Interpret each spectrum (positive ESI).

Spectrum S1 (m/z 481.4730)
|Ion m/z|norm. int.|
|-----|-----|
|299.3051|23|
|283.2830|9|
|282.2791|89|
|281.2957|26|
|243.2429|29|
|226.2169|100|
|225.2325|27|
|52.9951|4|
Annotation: Assigned ions: 282.2791 C18H36NO+, 243.2429 C14H31N2O+, 226.2169 C14H28NO+. Likely formula C30H60N2O2 ([M+H]+, ion C30H61N2O2+). It comes off at 9.8 min.
Chance of each structure for C30H60N2O2 [M+H]+: CCCCCCCCCCCCCCCC(=O)NCCNC(=O)CCCCCCCCCCC (in silico) (0.18) | other (0.82)

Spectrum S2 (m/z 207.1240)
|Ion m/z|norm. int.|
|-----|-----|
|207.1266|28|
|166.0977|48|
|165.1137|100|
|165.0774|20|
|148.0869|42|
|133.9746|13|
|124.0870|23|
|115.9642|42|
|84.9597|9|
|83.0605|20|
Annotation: Ion formula C10H15N4O+; adduct and structure open. It comes off at 11.7 min.

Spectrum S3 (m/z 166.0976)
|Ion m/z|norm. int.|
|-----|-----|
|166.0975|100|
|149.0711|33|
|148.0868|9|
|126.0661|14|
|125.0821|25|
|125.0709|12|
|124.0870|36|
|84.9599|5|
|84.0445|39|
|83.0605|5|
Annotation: Ion formula C8H12N3O+; adduct and structure open. It comes off at 11.7 min.

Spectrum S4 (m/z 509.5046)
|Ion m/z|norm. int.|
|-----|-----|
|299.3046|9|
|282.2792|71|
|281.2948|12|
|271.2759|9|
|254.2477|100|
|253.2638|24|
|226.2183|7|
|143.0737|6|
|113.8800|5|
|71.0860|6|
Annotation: Likely formula C32H64N2O2 ([M+H]+, ion C32H65N2O2+). It comes off at 10.5 min.
Chance of each structure for C32H64N2O2 [M+H]+: N-[2-(tetradecanoylamino)ethyl]hexadecanamide, CCCCCCCCCCCCCCCC(=O)NCCNC(=O)CCCCCCCCCCCCC (0.50) | other (0.50)

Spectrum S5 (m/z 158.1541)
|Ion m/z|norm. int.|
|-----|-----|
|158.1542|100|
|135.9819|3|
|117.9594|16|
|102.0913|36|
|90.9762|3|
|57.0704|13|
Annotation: Likely formula C9H19NO ([M+H]+, ion C9H20NO+). It comes off at 9.6 min.
Chance of each structure for C9H19NO [M+H]+: N,N-dibutylformamide, CCCCN(C=O)CCCC (0.30) | N-tert-butyl-2,2-dimethylpropanamide, CC(C)(C)NC(=O)C(C)(C)C (0.06) | other (0.64)

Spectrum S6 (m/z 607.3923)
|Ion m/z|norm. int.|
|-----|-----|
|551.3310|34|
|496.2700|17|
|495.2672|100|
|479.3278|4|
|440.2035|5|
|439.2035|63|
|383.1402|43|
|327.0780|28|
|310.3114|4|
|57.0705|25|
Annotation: Likely formula C38H55O4P ([M+H]+, ion C38H56O4P+). Likely class: Organic phosphoric acids and derivatives. It comes off at 10.6 min.
Chance of each structure for C38H55O4P [M+H]+: CC(C)(C)c1ccc(OP(=O)(Oc2ccc(C(C)(C)C)cc2C(C)(C)C)Oc2ccc(C(C)(C)C)cc2C(C)(C)C)cc1 (in silico) (0.15) | (2-tert-butylphenyl) bis(2,4-ditert-butylphenyl) phosphate, CC(C)(C)c1ccc(OP(=O)(Oc2ccccc2C(C)(C)C)Oc2ccc(C(C)(C)C)cc2C(C)(C)C)c(C(C)(C)C)c1 (0.14) | other (0.71)

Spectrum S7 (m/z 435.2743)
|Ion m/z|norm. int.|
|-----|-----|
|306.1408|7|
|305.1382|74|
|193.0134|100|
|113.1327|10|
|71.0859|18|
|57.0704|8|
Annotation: Fragment formulas: 305.1382 C17H21O5+, 193.0134 C9H5O5+. Likely formula C25H38O6 ([M+H]+, ion C25H39O6+). It comes off at 10.2 min.
Chance of each structure for C25H38O6 [M+H]+: 2,5-bis(2-ethylhexoxycarbonyl)benzoic acid, CCCCC(CC)COC(=O)c1ccc(C(=O)OCC(CC)CCCC)c(C(=O)O)c1 (0.10) | 2,4-Di-(2-ethylhexyl) trimellitate, CCCCC(CC)COC(=O)c1ccc(C(=O)O)c(C(=O)OCC(CC)CCCC)c1 (0.06) | 3,4-bis(2-ethylhexoxycarbonyl)benzoic acid, CCCCC(CC)COC(=O)c1ccc(C(=O)O)cc1C(=O)OCC(CC)CCCC (0.06) | 2,5-bis(octoxycarbonyl)benzoic acid, CCCCCCCCOC(=O)c1ccc(C(=O)OCCCCCCCC)c(C(=O)O)c1 (0.04) | other (0.74)

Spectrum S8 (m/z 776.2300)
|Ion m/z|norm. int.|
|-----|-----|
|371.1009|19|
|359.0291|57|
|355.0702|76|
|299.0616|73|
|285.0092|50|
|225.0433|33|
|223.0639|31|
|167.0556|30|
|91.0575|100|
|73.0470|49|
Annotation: Unknown. It comes off at 9.6 min.

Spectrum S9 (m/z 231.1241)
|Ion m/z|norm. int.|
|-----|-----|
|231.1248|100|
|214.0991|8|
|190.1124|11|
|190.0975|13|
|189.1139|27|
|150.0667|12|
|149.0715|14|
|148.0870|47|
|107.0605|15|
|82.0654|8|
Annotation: Fragments: 189.1139 C10H13N4+, 148.0870 C8H10N3+, 107.0605 C6H7N2+. Likely formula C12H14N4O ([M+H]+, ion C12H15N4O+). It comes off at 11.7 min.

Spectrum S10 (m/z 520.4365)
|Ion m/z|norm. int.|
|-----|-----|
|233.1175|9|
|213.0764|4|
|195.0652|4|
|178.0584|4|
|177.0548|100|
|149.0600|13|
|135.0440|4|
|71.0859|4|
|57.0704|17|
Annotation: Assigned ions: 177.0548 C10H9O3+, 149.0600 C9H9O2+, 57.0704 C4H9+. Likely formula C32H54O4 ([M+NH4]+, ion C32H58NO4+). It comes off at 10.2 min.

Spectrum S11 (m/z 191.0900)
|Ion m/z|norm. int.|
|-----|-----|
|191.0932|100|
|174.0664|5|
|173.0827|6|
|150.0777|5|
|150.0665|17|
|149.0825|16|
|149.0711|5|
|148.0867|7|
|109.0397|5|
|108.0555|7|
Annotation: Ion formula C9H11N4O+; adduct and structure open. It comes off at 11.7 min.

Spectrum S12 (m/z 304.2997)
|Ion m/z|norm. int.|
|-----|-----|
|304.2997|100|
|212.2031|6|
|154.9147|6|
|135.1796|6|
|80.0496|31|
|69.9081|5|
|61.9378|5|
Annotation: Ion formula C21H38N+; adduct and structure open. Likely class: Pyridines and derivatives. It comes off at 11.6 min.

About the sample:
MS platform: Q Exactive
Study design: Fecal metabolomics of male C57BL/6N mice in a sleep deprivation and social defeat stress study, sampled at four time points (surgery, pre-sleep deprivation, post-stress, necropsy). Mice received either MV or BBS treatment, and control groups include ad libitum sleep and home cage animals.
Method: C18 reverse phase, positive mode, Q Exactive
Run type: standard
Material: six sulfonamide standard mix
Project: ONR Primary - Stool
Keywords: sleep, GNPS, ONR, Stool, Metabolomics
Accession: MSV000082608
